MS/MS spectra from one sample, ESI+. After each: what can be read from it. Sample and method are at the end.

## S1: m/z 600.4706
(97.101 0.06) "C7H13+"
(99.117 0.27) "C7H15+"
(111.121 0.06)
(113.132 0.17) "C8H17+"
(115.962 0.07)
(117.091 0.24) "C6H13O2+"
(133.084 1.00) "C6H13O3+"
(149.018 0.08)
(169.194 0.10) "C12H25+"
(170.197 0.06)
(177.114 0.38)
(189.090 0.06) "C12H13O2+"
(190.084 0.07)
(213.216 0.08)
(213.237 0.06)
(221.128 0.08)
(223.974 0.06)
(280.191 0.06) "C16H26NO3+"
(293.172 0.07) "C17H25O4+"
(314.969 0.06)
(318.244 0.08) "C20H32NO2+"
(323.133 0.06)
(328.834 0.06)
(329.067 0.06)
(344.149 0.06)
(359.301 0.06)
(361.164 0.06)
(372.240 0.10)
(373.220 0.06)
(388.144 0.06)
(391.421 0.07)
(395.082 0.06)
(431.153 0.06)
(443.246 0.06)
(453.295 0.06)
(482.937 0.06)
Call: The ion is C30H66NO10+. Retention 12.7 min.

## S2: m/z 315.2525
(95.086 0.34) "C7H11+"
(97.067 0.29) "C6H9O+"
(97.105 0.48)
(97.126 0.06)
(98.068 0.05)
(101.062 0.07)
(109.101 0.06) "C8H13+"
(110.100 0.05)
(111.113 0.25)
(113.130 0.04)
(115.113 0.10) "C7H15O+"
(121.102 0.94) "C9H13+"
(121.141 0.07)
(129.104 0.05)
(139.113 1.00) "C9H15O+"
(140.116 0.16)
(149.095 0.08) "C10H13O+"
(156.076 0.04)
(157.120 0.05)
(167.102 0.09)
(169.999 0.05)
(182.123 0.06)
(185.118 0.43) "C10H17O3+"
(194.882 0.06)
(196.881 0.07)
(200.942 0.05)
(203.127 0.64) "C10H19O4+"
(203.174 0.08)
(204.129 0.15)
(205.128 0.06)
(209.032 0.05)
(213.864 0.04)
(222.902 0.04)
(226.934 0.04)
(234.868 0.04)
(262.795 0.05)
Call: C18H35O4+; most likely C18H34O4 as [M+H]+. No structure assigned. Retention 12.9 min.

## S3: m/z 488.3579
(109.098 0.05)
(119.081 0.05)
(121.064 1.00) "C8H9O+"
(122.066 0.17)
(123.086 0.07)
(133.087 0.92)
(134.093 0.10)
(145.068 0.05)
(147.078 0.25)
(149.095 0.11) "C10H13O+"
(163.110 0.06)
(165.090 0.65) "C10H13O2+"
(166.099 0.12)
(177.114 0.25)
(191.113 0.07)
(202.995 0.06)
(209.117 0.38) "C12H17O3+"
(210.107 0.09)
(227.124 0.06)
(233.189 0.91) "C16H25O+"
(234.186 0.09) "C15H24NO+"
(247.014 0.06)
(253.139 0.06)
(259.196 0.10)
(271.149 0.09)
(277.219 0.87)
(278.071 0.05)
(278.216 0.20)
(315.174 0.06)
(318.777 0.06)
(321.241 0.06)
(359.205 0.08) "C18H31O7+"
(360.225 0.08)
(363.225 0.06)
(388.851 0.05)
(473.344 0.07)
Call: The ion is C26H50NO7+. Class: Benzene and substituted derivatives. Retention 11.8 min.

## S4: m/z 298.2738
(95.052 0.08)
(95.087 1.00) "C7H11+"
(96.090 0.15)
(97.064 0.26) "C6H9O+"
(97.101 0.38) "C7H13+"
(99.079 0.10) "C6H11O+"
(102.098 0.08)
(107.084 0.50) "C8H11+"
(108.094 0.08)
(109.101 0.51) "C8H13+"
(110.104 0.13)
(111.119 0.18)
(119.081 0.11)
(120.090 0.09)
(121.103 0.31)
(123.085 0.08)
(123.120 0.13)
(127.117 0.09)
(135.115 0.18) "C10H15+"
(135.130 0.10)
(139.120 0.14)
(149.136 0.14)
(151.107 0.12)
(153.132 0.10)
(161.128 0.10)
(167.890 0.08)
(169.123 0.14) "C10H17O2+"
(174.875 0.11)
(182.120 0.11)
(195.944 0.08)
(200.997 0.08)
(227.030 0.13)
(256.263 0.08) "C16H34NO+"
(263.905 0.09)
(265.977 0.10)
(270.187 0.09)
Call: The ion is C18H36NO2+. Retention 12.0 min.

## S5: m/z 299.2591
(95.087 1.00) "C7H11+"
(97.103 0.41)
(98.069 0.06)
(99.080 0.68) "C6H11O+"
(100.079 0.06)
(105.071 0.13) "C8H9+"
(107.087 0.29) "C8H11+"
(108.089 0.06)
(109.056 0.08)
(109.101 0.54) "C8H13+"
(111.080 0.12) "C7H11O+"
(111.119 0.09)
(121.102 0.20) "C9H13+"
(123.121 0.16)
(127.074 0.09) "C7H11O2+"
(127.108 0.14)
(132.089 0.07)
(132.956 0.08)
(133.108 0.08)
(133.948 0.07)
(134.097 0.77)
(135.098 0.13)
(135.117 0.12) "C10H15+"
(147.116 0.20) "C11H15+"
(149.138 0.09)
(156.151 0.06)
(169.170 0.06)
(193.185 0.06)
(226.123 0.15)
(227.128 0.21)
(228.152 0.06)
(235.242 0.08) "C17H31+"
(257.268 0.09)
(263.253 0.06)
(263.865 0.06)
(283.024 0.07)
Call: The ion is C18H35O3+. Retention 12.7 min.
Chance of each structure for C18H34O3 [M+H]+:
- 12-Oxooctadecanoic acid, CCCCCCC(=O)CCCCCCCCCCC(=O)O (0.06)
- 10-Oxooctadecanoic acid, CCCCCCCCC(=O)CCCCCCCCC(=O)O (0.04)
- none of these (0.90)

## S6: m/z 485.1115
(95.085 0.05) "C7H11+"
(103.053 0.02)
(121.068 0.04) "C5H13OS+"
(133.081 0.03)
(136.108 0.03)
(163.075 0.03)
(171.012 0.03) "C7H7O3S+"
(189.013 0.03)
(190.028 0.03)
(205.108 0.03)
(207.089 0.03)
(207.127 0.02)
(223.063 0.05)
(225.058 0.04)
(226.058 0.05)
(227.049 0.06)
(228.230 0.02)
(228.242 0.02)
(246.216 0.03)
(256.265 0.03)
(282.041 0.04)
(283.045 0.03)
(284.055 0.04)
(300.065 0.03)
(301.065 0.03)
(301.094 0.05)
(301.137 0.05)
(302.056 0.03)
(302.142 0.03)
(333.154 0.04)
(343.148 0.02)
(359.222 0.02)
(373.121 0.03)
(425.241 0.03)
(483.236 0.05)
(485.111 1.00) "C23H21F3N2NaO3S+ precursor"
Call: The ion is C23H21F3N2NaO3S+. This ion alone may not settle the call. Retention 13.3 min.

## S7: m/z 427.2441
(109.102 0.12) "C8H13+"
(127.113 0.06) "C8H15O+"
(167.104 0.96) "C8H16NaO2+"
(168.109 0.08)
(171.005 0.15)
(189.015 0.72) "C8H6NaO4+"
(190.018 0.09)
(207.022 0.03)
(301.141 0.40)
(302.144 0.09)
(315.120 1.00) "C16H20NaO5+"
(316.123 0.21)
(317.127 0.03)
(427.245 0.96) "C24H36NaO5+ precursor"
Call: C24H36NaO5+; most likely C24H36O5 as [M+Na]+. No structure assigned. Class: Benzene and substituted derivatives. Retention 13.6 min.
Chance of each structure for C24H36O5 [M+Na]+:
- CCCCC(CC)COC(=O)c1ccccc1C(=O)OCC(CC)CCC(C)=O (in silico) (0.08)
- 2-O-octanoyl 1-O-octyl benzene-1,2-dicarboxylate, CCCCCCCCOC(=O)c1ccccc1C(=O)OC(=O)CCCCCCC (0.05)
- none of these (0.87)

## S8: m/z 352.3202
(95.087 1.00) "C7H11+"
(96.089 0.07)
(97.061 0.05)
(97.098 0.18)
(99.085 0.07)
(107.083 0.13)
(107.104 0.08)
(108.092 0.05)
(109.102 0.39) "C8H13+"
(111.114 0.07)
(112.126 0.05)
(115.108 0.06)
(119.093 0.10)
(121.102 0.09) "C9H13+"
(122.023 0.05)
(123.116 0.32) "C9H15+"
(127.988 0.06)
(131.092 0.05)
(135.115 0.17)
(141.127 0.13) "C9H17O+"
(145.105 0.08)
(147.115 0.06) "C11H15+"
(149.136 0.06)
(153.125 0.26)
(158.106 0.07)
(171.011 0.06)
(172.998 0.08)
(180.890 0.10)
(187.883 0.06)
(188.008 0.05)
(196.013 0.08)
(203.055 0.06)
(209.192 0.08) "C14H25O+"
(210.890 0.05)
(231.884 0.05)
(234.205 0.07)
Call: The ion is C22H42NO2+. Retention 13.3 min.

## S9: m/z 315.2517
(95.086 0.25) "C7H11+"
(96.088 0.05)
(97.065 0.15) "C6H9O+"
(97.101 0.47) "C7H13+"
(97.132 0.05)
(98.108 0.06)
(101.061 0.05) "C5H9O2+"
(101.936 0.03)
(107.120 0.04)
(111.120 0.06)
(115.074 0.06) "C6H11O2+"
(121.101 0.59) "C9H13+"
(122.103 0.09)
(127.992 0.04)
(131.085 0.08) "C10H11+"
(131.944 0.03)
(139.112 1.00) "C9H15O+"
(140.116 0.14)
(143.984 0.03)
(149.095 0.09) "C10H13O+"
(157.136 0.04)
(159.117 0.04)
(160.970 0.03)
(162.030 0.04)
(167.103 0.12)
(173.141 0.03)
(185.118 0.34) "C10H17O3+"
(185.155 0.04)
(186.033 0.04)
(186.123 0.03)
(203.127 0.54) "C10H19O4+"
(204.127 0.04)
(207.028 0.04)
(225.039 0.06)
(243.063 0.05)
(251.196 0.03)
Call: C18H35O4+; most likely C18H34O4 as [M+H]+. No structure assigned. Retention 12.9 min.

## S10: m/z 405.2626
(109.101 0.55) "C8H13+"
(110.103 0.07)
(127.112 0.73) "C8H15O+"
(128.114 0.08)
(149.023 1.00) "C8H5O3+"
(150.025 0.11)
(405.261 0.07) "C24H37O5+ precursor"
Call: C24H37O5+; most likely C24H36O5 as [M+H]+. No structure assigned. Class: Benzene and substituted derivatives. Retention 13.6 min.

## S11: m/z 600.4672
(99.117 0.09) "C7H15+"
(111.117 0.09) "C8H15+"
(113.132 0.32) "C8H17+"
(117.091 0.06) "C6H13O2+"
(122.067 0.06)
(125.146 0.06)
(131.069 0.11) "C6H11O3+"
(132.965 0.06)
(133.086 1.00) "C6H13O3+"
(134.090 0.09)
(169.194 0.08) "C12H25+"
(173.062 0.06)
(174.000 0.06)
(177.116 0.25)
(179.133 0.08)
(186.043 0.06)
(213.220 0.08) "C14H29O+"
(242.073 0.06)
(243.975 0.07)
(257.254 0.07)
(275.940 0.06)
(301.271 0.08) "C18H37O3+"
(318.245 0.11) "C20H32NO2+"
(321.241 0.06) "C20H33O3+"
(327.168 0.07)
(336.655 0.09)
(355.119 0.06)
(367.307 0.06)
(370.114 0.07)
(373.993 0.07)
(380.173 0.07)
(399.422 0.07) "C26H55O2+"
(410.078 0.07)
(415.841 0.07)
(429.246 0.07)
(553.318 0.06)
Call: The ion is C30H66NO10+. Retention 12.7 min.

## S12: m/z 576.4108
(121.066 0.25) "C8H9O+"
(130.083 0.06)
(131.069 0.06) "C6H11O3+"
(133.087 1.00) "C6H13O3+"
(134.091 0.07)
(135.095 0.11)
(147.079 0.13) "C10H11O+"
(149.021 0.05)
(149.094 0.07)
(159.121 0.05)
(165.089 0.44) "C10H13O2+"
(166.094 0.07)
(177.113 0.25) "C8H17O4+"
(178.161 0.06) "C12H20N+"
(191.104 0.07) "C12H15O2+"
(209.114 0.19)
(221.133 0.10) "C17H17+"
(233.190 0.86) "C16H25O+"
(233.234 0.06)
(234.188 0.10)
(239.151 0.06)
(249.050 0.06)
(260.210 0.09)
(277.216 0.72) "C18H29O2+"
(278.218 0.10)
(280.200 0.07)
(321.260 0.06) "C17H37O5+"
(386.147 0.07)
(395.403 0.06)
(396.180 0.06)
(397.237 0.05)
(428.180 0.06)
(462.767 0.05)
(475.750 0.05)
(554.169 0.07)
(570.388 0.06)
Call: C30H58NO9+; most likely C30H54O9 as [M+NH4]+. No structure assigned. Retention 11.8 min.
Chance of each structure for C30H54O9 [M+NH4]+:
- Anapoe-X-114, CC(C)(C)CC(C)(C)c1ccc(OCCOCCOCCOCCOCCOCCOCCOCCO)cc1 (0.47)
- CCCCCCCCc1ccc(OCCOCCOCCOCCOCCOCCOCCOCCO)cc1 (0.08)
- none of these (0.45)

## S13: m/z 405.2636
(109.101 0.42) "C8H13+"
(110.106 0.05)
(127.111 0.60) "C8H15O+"
(128.114 0.07)
(149.022 1.00) "C8H5O3+"
(150.023 0.06)
(167.031 0.03)
(405.261 0.16) "C24H37O5+ precursor"
Call: C24H37O5+; most likely C24H36O5 as [M+H]+. No structure assigned. Retention 13.6 min.

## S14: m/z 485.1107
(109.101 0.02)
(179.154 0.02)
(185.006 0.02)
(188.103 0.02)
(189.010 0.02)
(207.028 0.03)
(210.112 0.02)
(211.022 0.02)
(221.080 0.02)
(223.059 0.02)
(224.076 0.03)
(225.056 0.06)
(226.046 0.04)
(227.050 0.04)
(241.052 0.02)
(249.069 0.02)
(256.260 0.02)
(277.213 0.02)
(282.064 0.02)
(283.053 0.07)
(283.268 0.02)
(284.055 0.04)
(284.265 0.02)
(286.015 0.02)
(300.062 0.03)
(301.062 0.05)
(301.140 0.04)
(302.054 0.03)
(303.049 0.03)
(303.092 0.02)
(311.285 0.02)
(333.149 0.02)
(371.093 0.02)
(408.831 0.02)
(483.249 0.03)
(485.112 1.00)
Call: The ion is C23H21F3N2NaO3S+. This ion alone may not settle the call. Retention 13.3 min.

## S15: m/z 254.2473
(95.086 0.77) "C7H11+"
(96.082 0.11) "C6H10N+"
(97.065 0.72) "C6H9O+"
(97.101 1.00) "C7H13+"
(98.073 0.09)
(98.102 0.05)
(100.076 0.63) "C5H10NO+"
(100.114 0.25)
(105.071 0.05) "C8H9+"
(107.087 0.52) "C8H11+"
(108.086 0.12)
(109.070 0.08)
(109.105 0.20)
(111.078 0.29)
(111.117 0.20) "C8H15+"
(112.084 0.06)
(114.088 0.33)
(114.126 0.12)
(115.093 0.07)
(119.091 0.07)
(121.102 0.36) "C9H13+"
(123.116 0.04) "C9H15+"
(124.109 0.05)
(125.092 0.25)
(128.109 0.08)
(128.145 0.06) "C8H18N+"
(135.118 0.21) "C10H15+"
(139.110 0.07) "C9H15O+"
(140.116 0.05)
(142.155 0.07)
(149.131 0.11)
(150.137 0.05)
(153.141 0.05)
(163.143 0.07)
(195.110 0.05)
(212.234 0.20)
Call: The ion is C16H32NO+. Retention 12.6 min.

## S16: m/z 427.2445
(109.101 0.11) "C8H13+"
(127.112 0.07) "C8H15O+"
(167.104 0.99) "C8H16NaO2+"
(168.108 0.10)
(171.007 0.11)
(189.016 0.66) "C8H6NaO4+"
(190.018 0.06)
(301.141 0.46)
(302.144 0.11)
(315.120 1.00) "C16H20NaO5+"
(316.126 0.23)
(427.246 0.87) "C24H36NaO5+ precursor"
Call: C24H36NaO5+; most likely C24H36O5 as [M+Na]+. No structure assigned. Class: Benzene and substituted derivatives. Retention 13.6 min.
Chance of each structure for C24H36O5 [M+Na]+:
- CCCCC(CC)COC(=O)c1ccccc1C(=O)OCC(CC)CCC(C)=O (in silico) (0.08)
- 2-O-octanoyl 1-O-octyl benzene-1,2-dicarboxylate, CCCCCCCCOC(=O)c1ccccc1C(=O)OC(=O)CCCCCCC (0.05)
- none of these (0.87)

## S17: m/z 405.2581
(109.102 0.43) "C8H13+"
(110.102 0.06)
(127.111 0.57) "C8H15O+"
(128.116 0.08)
(149.024 1.00) "C8H5O3+"
(150.029 0.06)
(405.262 0.29) "C24H37O5+ precursor"
Call: C24H37O5+; most likely C24H36O5 as [M+H]+. No structure assigned. Class: Benzene and substituted derivatives. Retention 13.5 min.

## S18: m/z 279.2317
(95.086 1.00) "C7H11+"
(96.090 0.06)
(97.064 0.13) "C6H9O+"
(97.103 0.22) "C7H13+"
(98.098 0.08)
(99.081 0.05) "C6H11O+"
(100.074 0.11)
(105.070 0.19) "C8H9+"
(107.085 0.17) "C8H11+"
(108.085 0.04)
(109.063 0.06) "C7H9O+"
(109.100 0.27) "C8H13+"
(109.124 0.04)
(110.103 0.04)
(111.079 0.11) "C7H11O+"
(111.115 0.05)
(112.079 0.04)
(114.091 0.04)
(119.085 0.15) "C9H11+"
(121.034 0.04)
(121.100 0.17) "C9H13+"
(123.118 0.09) "C9H15+"
(125.095 0.05) "C8H13O+"
(133.103 0.10) "C10H13+"
(135.118 0.05) "C10H15+"
(137.132 0.05) "C10H17+"
(147.118 0.05) "C11H15+"
(149.020 0.12)
(149.097 0.04)
(150.028 0.03)
(151.141 0.04)
(165.165 0.04)
(200.854 0.04)
(207.032 0.05)
(240.272 0.04)
(240.998 0.05)
Call: The ion is C18H31O2+. Retention 13.3 min.

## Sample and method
Organism or sample type: Penicillium solitum
MS platform: compact
Preparation in this study: Cultures grown on Cheese Curd Agar, extracted with acetonitrile, analysed by LC-MS/MS on a Bruker compact instrument.
Study design: Wild type and laeA regulator mutant Penicillium solitum were grown on cheese curd agar and extracted with acetonitrile. The design compares the secondary metabolite profiles of the mutant with wild type, with an uninoculated agar control.
Genotype: wild type
Method: LC-MS/MS, Bruker compact
Extract: acetonitrile
Medium: Cheese Curd Agar
Data set: 20200304 WT laeA P.solitum extracts
MassIVE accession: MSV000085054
